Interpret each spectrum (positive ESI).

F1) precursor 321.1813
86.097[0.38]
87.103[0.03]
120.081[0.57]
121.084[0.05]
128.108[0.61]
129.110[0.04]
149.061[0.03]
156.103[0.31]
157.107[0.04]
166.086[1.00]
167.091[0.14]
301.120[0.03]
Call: C17H25N2O4+; most likely C17H24N2O4 as [M+H]+. No structure assigned. Confidence 0.99. Retention 3.4 min.
Assigned peaks: 86.097 C5H12N+; 120.081 C8H10N+; 128.108 C7H14NO+; 156.103 C8H14NO2+; 166.086 C9H12NO2+
Possible structures for C17H24N2O4 [M+H]+ (probability): CC(=O)NC(CC(C)C)C(=O)NC(Cc1ccccc1)C(=O)O, p=0.20; CCC(C)C(NC(C)=O)C(=O)NC(Cc1ccccc1)C(=O)O (in silico), p=0.16; other, p=0.64

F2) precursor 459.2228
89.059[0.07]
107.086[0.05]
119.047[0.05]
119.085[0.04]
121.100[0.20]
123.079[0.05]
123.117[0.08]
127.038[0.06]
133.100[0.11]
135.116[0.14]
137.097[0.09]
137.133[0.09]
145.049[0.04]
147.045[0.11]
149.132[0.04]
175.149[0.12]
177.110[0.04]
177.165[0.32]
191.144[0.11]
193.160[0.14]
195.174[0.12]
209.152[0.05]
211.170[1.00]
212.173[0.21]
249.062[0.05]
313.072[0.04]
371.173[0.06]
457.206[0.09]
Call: C22H35O10+; most likely C22H34O10 as [M+H]+. No structure assigned. Confidence 0.93. Retention 3.2 min.
Assigned peaks: 89.059 C4H9O2+; 107.086 C8H11+; 119.085 C9H11+; 123.117 C9H15+; 135.116 C10H15+; 137.133 C10H17+; 145.049 C6H9O4+; 147.045 C9H7O2+; 149.132 C11H17+; 175.149 C13H19+; 177.165 C13H21+; 191.144 C13H19O+; 195.174 C13H23O+; 211.170 C13H23O2+

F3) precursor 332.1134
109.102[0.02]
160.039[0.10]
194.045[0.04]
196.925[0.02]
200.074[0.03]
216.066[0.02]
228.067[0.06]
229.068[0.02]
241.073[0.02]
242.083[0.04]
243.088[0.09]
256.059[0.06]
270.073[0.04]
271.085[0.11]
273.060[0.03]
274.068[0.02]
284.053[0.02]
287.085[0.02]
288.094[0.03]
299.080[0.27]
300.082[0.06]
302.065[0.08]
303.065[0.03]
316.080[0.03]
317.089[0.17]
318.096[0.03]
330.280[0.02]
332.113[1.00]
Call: C17H18NO6+; most likely C17H17NO6 as [M+H]+. No structure assigned. Class: Quinolines and derivatives. Confidence 0.96. Retention 5.5 min.
Assigned peaks: 109.102 C8H13+; 160.039 C9H6NO2+; 194.045 C9H8NO4+; 216.066 C12H10NO3+; 271.085 C15H13NO4+•; 299.080 C16H13NO5+•; 317.089 C16H15NO6+•; 332.113 C17H18NO6+ precursor

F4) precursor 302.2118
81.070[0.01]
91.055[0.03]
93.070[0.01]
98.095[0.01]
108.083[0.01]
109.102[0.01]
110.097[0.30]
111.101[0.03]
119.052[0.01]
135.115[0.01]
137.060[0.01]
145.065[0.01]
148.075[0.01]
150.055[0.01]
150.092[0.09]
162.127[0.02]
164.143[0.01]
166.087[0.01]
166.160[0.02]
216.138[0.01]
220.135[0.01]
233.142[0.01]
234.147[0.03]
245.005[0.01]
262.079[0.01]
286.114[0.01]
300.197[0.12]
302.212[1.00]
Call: Composition C19H28NO2+; not identified further. Confidence 0.92. Retention 3.2 min.
Assigned peaks: 81.070 C6H9+; 91.055 C7H7+; 110.097 C7H12N+; 137.060 C8H9O2+; 150.092 C9H12NO+; 162.127 C11H16N+; 166.160 C11H20N+; 302.212 C19H28NO2+ precursor

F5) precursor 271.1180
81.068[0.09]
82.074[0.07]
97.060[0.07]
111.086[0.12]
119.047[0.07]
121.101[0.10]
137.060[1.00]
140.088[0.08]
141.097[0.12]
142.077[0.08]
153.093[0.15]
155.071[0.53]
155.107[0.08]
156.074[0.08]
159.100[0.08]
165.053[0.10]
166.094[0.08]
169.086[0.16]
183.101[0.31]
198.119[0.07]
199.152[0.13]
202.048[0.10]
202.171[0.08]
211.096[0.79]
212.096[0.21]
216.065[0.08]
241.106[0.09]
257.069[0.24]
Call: Composition C13H19O6+; not identified further. Confidence 0.98. Retention 4.7 min.
Assigned peaks: 121.101 C9H13+; 137.060 C8H9O2+; 155.071 C8H11O3+; 155.107 C9H15O2+; 169.086 C9H13O3+; 183.101 C10H15O3+; 211.096 C11H15O4+
Possible structures for C13H18O6 [M+H]+ (probability): C=C(CC1COC(=O)C1(C)C(=O)OCC)OC(C)=O, p=0.14; CCOC(=O)C1(C)C(=O)CC(=O)CC1COC(C)=O, p=0.04; other, p=0.82

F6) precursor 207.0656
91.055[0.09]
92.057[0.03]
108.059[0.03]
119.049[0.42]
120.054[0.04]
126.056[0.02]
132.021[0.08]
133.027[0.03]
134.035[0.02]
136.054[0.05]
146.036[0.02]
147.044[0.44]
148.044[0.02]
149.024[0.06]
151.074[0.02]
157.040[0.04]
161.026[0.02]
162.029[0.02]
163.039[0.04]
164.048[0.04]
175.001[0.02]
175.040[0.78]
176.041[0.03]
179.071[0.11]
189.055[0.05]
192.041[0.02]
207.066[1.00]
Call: [M+H-H2O]+ of C11H12O5: Sinapic acid, COc1cc(C=CC(=O)O)cc(OC)c1O, or an isomer much like it. Confidence 0.97. Retention 3.3 min.
Assigned peaks: 91.055 C7H7+; 119.049 C8H7O+; 147.044 C9H7O2+; 149.024 C8H5O3+; 163.039 C9H7O3+; 175.040 C10H7O3+; 179.071 C10H11O3+; 189.055 C11H9O3+; 207.066 C11H11O4+ precursor
Possible structures for C11H12O5 [M+H-H2O]+ (probability): Sinapic acid, COc1cc(C=CC(=O)O)cc(OC)c1O, p=0.41; other, p=0.59

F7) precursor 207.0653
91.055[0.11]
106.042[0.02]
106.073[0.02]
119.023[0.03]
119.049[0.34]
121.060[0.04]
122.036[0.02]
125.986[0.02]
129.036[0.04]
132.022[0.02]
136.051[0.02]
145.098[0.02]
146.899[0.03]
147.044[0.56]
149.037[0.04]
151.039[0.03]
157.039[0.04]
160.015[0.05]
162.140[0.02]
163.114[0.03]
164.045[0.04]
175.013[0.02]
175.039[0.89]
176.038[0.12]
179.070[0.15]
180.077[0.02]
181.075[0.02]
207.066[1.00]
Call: [M+H-H2O]+ of C11H12O5: Sinapic acid, COc1cc(C=CC(=O)O)cc(OC)c1O, or an isomer much like it. Confidence 0.96. Retention 3.2 min.
Assigned peaks: 119.049 C8H7O+; 147.044 C9H7O2+; 175.039 C10H7O3+; 179.070 C10H11O3+; 207.066 C11H11O4+ precursor
Possible structures for C11H12O5 [M+H-H2O]+ (probability): Sinapic acid, COc1cc(C=CC(=O)O)cc(OC)c1O, p=0.41; other, p=0.59

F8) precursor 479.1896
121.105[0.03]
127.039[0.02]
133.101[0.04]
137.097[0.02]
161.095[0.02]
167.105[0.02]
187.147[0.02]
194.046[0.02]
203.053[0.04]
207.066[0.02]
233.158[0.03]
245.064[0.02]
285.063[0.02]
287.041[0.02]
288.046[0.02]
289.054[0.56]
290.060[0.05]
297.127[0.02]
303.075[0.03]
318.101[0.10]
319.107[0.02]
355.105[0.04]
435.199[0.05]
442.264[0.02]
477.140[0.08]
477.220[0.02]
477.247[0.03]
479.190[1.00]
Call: Composition C22H32NaO10+; not identified further. Confidence 0.90. Retention 3.6 min.
Assigned peaks: 133.101 C10H13+; 161.095 C9H14NaO+; 203.053 C6H12NaO6+; 207.066 C11H11O4+; 289.054 C9H14NaO9+; 435.199 C21H32NaO8+; 479.190 C22H32NaO10+ precursor

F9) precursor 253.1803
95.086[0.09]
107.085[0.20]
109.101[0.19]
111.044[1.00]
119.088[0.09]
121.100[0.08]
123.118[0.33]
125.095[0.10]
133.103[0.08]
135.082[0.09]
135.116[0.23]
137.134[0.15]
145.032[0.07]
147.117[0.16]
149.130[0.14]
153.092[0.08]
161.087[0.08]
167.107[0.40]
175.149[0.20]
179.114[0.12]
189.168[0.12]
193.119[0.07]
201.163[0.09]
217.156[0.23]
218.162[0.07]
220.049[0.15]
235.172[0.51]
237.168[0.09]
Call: Composition C15H25O3+; not identified further. Confidence 0.98. Retention 4.6 min.
Assigned peaks: 95.086 C7H11+; 107.085 C8H11+; 109.101 C8H13+; 111.044 C6H7O2+; 121.100 C9H13+; 123.118 C9H15+; 135.116 C10H15+; 137.134 C10H17+; 147.117 C11H15+; 153.092 C9H13O2+; 167.107 C10H15O2+; 175.149 C13H19+

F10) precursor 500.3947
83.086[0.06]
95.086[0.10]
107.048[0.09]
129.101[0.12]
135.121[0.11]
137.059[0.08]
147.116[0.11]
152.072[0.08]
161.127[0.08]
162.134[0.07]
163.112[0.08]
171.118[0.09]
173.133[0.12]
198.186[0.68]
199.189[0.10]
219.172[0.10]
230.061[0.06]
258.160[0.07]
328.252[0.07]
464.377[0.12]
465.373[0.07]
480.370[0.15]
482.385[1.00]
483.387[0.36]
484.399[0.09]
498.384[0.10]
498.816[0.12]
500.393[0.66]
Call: Composition C28H54NO6+; not identified further. Confidence 0.94. Retention 4.3 min.
Assigned peaks: 83.086 C6H11+; 95.086 C7H11+; 107.048 C7H7O+; 163.112 C11H15O+; 171.118 C13H15+; 173.133 C13H17+; 198.186 C12H24NO+; 482.385 C28H52NO5+; 500.393 C28H54NO6+ precursor

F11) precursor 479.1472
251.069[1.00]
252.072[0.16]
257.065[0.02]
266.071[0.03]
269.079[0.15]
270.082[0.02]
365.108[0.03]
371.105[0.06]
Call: Composition C28H24NaO6+; not identified further. Class: Coumarins and derivatives. Confidence 0.99. Retention 5.4 min.
Assigned peaks: 251.069 C14H12NaO3+; 269.079 C14H14NaO4+; 371.105 C25H16NaO2+

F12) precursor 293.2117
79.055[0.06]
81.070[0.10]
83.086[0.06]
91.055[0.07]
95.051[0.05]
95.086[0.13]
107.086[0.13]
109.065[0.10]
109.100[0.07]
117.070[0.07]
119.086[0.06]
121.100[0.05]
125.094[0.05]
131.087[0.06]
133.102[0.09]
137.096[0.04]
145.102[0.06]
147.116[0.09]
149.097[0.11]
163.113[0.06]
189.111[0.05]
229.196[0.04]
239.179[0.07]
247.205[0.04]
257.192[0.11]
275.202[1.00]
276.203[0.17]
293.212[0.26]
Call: Composition C18H29O3+; not identified further. Confidence 0.99. Retention 4.2 min.
Assigned peaks: 79.055 C6H7+; 81.070 C6H9+; 83.086 C6H11+; 91.055 C7H7+; 95.086 C7H11+; 107.086 C8H11+; 109.065 C7H9O+; 117.070 C9H9+; 119.086 C9H11+; 133.102 C10H13+; 137.096 C9H13O+; 145.102 C11H13+; 147.116 C11H15+; 163.113 C11H15O+; 239.179 C18H23+; 247.205 C17H27O+; 275.202 C18H27O2+; 293.212 C18H29O3+ precursor

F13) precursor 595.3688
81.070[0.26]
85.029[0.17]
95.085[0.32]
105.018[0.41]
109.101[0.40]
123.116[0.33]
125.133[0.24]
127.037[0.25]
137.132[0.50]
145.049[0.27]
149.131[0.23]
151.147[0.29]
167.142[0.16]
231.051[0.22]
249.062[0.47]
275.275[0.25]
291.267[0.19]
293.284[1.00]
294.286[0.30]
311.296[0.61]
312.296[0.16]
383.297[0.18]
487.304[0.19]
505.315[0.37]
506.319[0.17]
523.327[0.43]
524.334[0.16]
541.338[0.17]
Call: C29H55O12+; most likely C29H54O12 as [M+H]+. No structure assigned. Confidence 0.95. Retention 4.1 min.
Assigned peaks: 81.070 C6H9+; 85.029 C4H5O2+; 95.085 C7H11+; 105.018 C3H5O4+; 109.101 C8H13+; 123.116 C9H15+; 125.133 C9H17+; 137.132 C10H17+; 145.049 C6H9O4+; 151.147 C11H19+; 167.142 C11H19O+; 231.051 C9H11O7+; 249.062 C9H13O8+; 293.284 C20H37O+; 311.296 C20H39O2+; 505.315 C29H45O7+; 523.327 C29H47O8+; 524.334 C29H48O8+•; 541.338 C29H49O9+

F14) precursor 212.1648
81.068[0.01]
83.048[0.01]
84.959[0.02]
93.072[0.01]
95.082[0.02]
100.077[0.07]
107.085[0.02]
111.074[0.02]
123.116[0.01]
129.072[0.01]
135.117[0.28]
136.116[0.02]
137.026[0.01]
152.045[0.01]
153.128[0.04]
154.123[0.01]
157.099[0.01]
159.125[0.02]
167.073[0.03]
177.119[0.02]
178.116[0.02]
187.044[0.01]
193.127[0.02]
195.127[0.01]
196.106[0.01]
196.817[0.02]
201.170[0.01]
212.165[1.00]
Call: Composition C12H22NO2+; not identified further. Confidence 0.99. Retention 3.8 min.
Assigned peaks: 107.085 C8H11+; 135.117 C10H15+; 153.128 C10H17O+; 154.123 C9H16NO+; 212.165 C12H22NO2+ precursor

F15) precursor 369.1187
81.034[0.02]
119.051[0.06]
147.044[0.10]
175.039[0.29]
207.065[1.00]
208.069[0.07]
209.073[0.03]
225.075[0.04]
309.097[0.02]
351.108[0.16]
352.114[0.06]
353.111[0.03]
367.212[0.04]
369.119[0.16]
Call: Composition C17H21O9+; not identified further. Confidence 1.00. Retention 3.3 min.
Assigned peaks: 147.044 C9H7O2+; 175.039 C10H7O3+; 207.065 C11H11O4+; 351.108 C17H19O8+; 369.119 C17H21O9+ precursor

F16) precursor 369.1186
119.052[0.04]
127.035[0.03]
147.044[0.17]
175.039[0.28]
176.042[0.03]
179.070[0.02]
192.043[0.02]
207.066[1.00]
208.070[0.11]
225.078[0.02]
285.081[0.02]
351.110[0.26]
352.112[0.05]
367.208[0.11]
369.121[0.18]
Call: Composition C17H21O9+; not identified further. Confidence 1.00. Retention 3.3 min.
Assigned peaks: 147.044 C9H7O2+; 175.039 C10H7O3+; 207.066 C11H11O4+; 369.121 C17H21O9+ precursor

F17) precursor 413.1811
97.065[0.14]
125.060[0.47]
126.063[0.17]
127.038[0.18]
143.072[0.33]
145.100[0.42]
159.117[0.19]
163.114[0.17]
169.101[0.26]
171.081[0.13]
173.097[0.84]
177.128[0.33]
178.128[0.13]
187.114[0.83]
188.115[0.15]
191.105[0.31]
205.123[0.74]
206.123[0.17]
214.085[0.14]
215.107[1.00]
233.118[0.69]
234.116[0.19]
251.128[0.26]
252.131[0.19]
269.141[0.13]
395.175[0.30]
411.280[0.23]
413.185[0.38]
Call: Composition C20H29O9+; not identified further. Confidence 1.00. Retention 3.8 min.
Assigned peaks: 97.065 C6H9O+; 125.060 C7H9O2+; 145.100 C11H13+; 159.117 C12H15+; 169.101 C13H13+; 171.081 C12H11O+; 173.097 C12H13O+; 177.128 C12H17O+; 205.123 C13H17O2+; 214.085 C10H14O5+•; 215.107 C14H15O2+; 233.118 C14H17O3+; 251.128 C14H19O4+; 413.185 C20H29O9+ precursor

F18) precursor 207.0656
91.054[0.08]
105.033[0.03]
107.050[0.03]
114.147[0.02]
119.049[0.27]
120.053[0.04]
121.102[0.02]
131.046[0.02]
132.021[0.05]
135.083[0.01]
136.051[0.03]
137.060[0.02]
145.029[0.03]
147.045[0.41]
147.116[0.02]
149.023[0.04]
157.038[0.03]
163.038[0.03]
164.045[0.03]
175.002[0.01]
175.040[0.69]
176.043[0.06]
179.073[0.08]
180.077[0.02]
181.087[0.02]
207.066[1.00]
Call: [M+H-H2O]+ of C11H12O5: Sinapic acid, COc1cc(C=CC(=O)O)cc(OC)c1O, or an isomer much like it. Class: Cinnamic acids and derivatives. Confidence 0.97. Retention 3.3 min.
Assigned peaks: 91.054 C7H7+; 105.033 C7H5O+; 107.050 C7H7O+; 119.049 C8H7O+; 145.029 C9H5O2+; 147.045 C9H7O2+; 149.023 C8H5O3+; 163.038 C9H7O3+; 175.040 C10H7O3+; 207.066 C11H11O4+ precursor
Possible structures for C11H12O5 [M+H-H2O]+ (probability): Sinapic acid, COc1cc(C=CC(=O)O)cc(OC)c1O, p=0.41; other, p=0.59

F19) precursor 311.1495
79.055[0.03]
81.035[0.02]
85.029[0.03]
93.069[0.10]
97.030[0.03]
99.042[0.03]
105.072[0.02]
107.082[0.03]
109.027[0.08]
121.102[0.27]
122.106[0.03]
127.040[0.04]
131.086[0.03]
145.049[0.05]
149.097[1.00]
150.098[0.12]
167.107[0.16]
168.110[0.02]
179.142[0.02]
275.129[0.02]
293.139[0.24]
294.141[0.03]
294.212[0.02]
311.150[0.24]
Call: Composition C16H23O6+; not identified further. Confidence 1.00. Retention 3.1 min.
Assigned peaks: 121.102 C9H13+; 145.049 C6H9O4+; 149.097 C10H13O+; 167.107 C10H15O2+; 293.139 C16H21O5+; 311.150 C16H23O6+ precursor

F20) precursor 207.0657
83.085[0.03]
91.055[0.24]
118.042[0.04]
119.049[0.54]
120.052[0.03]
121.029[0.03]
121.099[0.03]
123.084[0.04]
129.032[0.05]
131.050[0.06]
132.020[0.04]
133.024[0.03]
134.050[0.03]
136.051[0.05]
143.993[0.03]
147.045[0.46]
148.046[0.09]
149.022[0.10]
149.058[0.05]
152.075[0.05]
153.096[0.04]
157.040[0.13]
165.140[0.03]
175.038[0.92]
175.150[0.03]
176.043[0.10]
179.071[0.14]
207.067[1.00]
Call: [M+H-H2O]+ of C11H12O5: Sinapic acid, COc1cc(C=CC(=O)O)cc(OC)c1O, or an isomer much like it. Confidence 0.96. Retention 3.2 min.
Assigned peaks: 91.055 C7H7+; 119.049 C8H7O+; 131.050 C9H7O+; 147.045 C9H7O2+; 175.038 C10H7O3+; 179.071 C10H11O3+; 207.067 C11H11O4+ precursor
Possible structures for C11H12O5 [M+H-H2O]+ (probability): Sinapic acid, COc1cc(C=CC(=O)O)cc(OC)c1O, p=0.41; other, p=0.59

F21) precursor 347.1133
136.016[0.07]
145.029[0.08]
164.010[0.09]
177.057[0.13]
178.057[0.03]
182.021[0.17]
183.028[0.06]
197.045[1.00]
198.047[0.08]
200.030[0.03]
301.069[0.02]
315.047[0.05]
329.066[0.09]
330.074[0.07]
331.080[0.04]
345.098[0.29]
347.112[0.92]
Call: C18H19O7+; most likely C18H18O7 as [M+H]+. No structure assigned. Confidence 0.96. Retention 4.6 min.
Assigned peaks: 145.029 C9H5O2+; 182.021 C8H6O5+•; 197.045 C9H9O5+; 347.112 C18H19O7+ precursor
Possible structures for C18H18O7 [M+H]+ (probability): COc1cc(C2CC(=O)c3c(cc(OC)c(OC)c3O)O2)ccc1O (in silico), p=0.13; 3',5-Dihydroxy-4',6,7-trimethoxyflavanone, COc1ccc(C2CC(=O)c3c(cc(OC)c(OC)c3O)O2)cc1O, p=0.07; Agestricin D, COc1cc(C2CC(=O)c3c(cc(OC)c(O)c3OC)O2)ccc1O, p=0.05; other, p=0.75

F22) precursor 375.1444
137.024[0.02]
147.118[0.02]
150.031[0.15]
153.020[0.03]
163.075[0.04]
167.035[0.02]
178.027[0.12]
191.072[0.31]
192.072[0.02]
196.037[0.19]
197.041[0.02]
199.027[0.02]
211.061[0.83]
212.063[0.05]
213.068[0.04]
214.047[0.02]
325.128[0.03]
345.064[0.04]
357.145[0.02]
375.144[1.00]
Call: C20H23O7+; most likely C20H22O7 as [M+H]+. No structure assigned. Confidence 0.98. Retention 4.2 min.
Assigned peaks: 150.031 C8H6O3+•; 163.075 C10H11O2+; 196.037 C9H8O5+•; 211.061 C10H11O5+; 375.144 C20H23O7+ precursor

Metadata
Sample origin: Citrus sinensis
MS platform: maXis 4G
Study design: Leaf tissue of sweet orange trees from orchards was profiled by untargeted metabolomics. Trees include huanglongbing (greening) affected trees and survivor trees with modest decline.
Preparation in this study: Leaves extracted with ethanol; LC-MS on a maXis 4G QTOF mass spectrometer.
Extract: ethanol
Material: leaf
Method: maXis 4G LC-MS
Study: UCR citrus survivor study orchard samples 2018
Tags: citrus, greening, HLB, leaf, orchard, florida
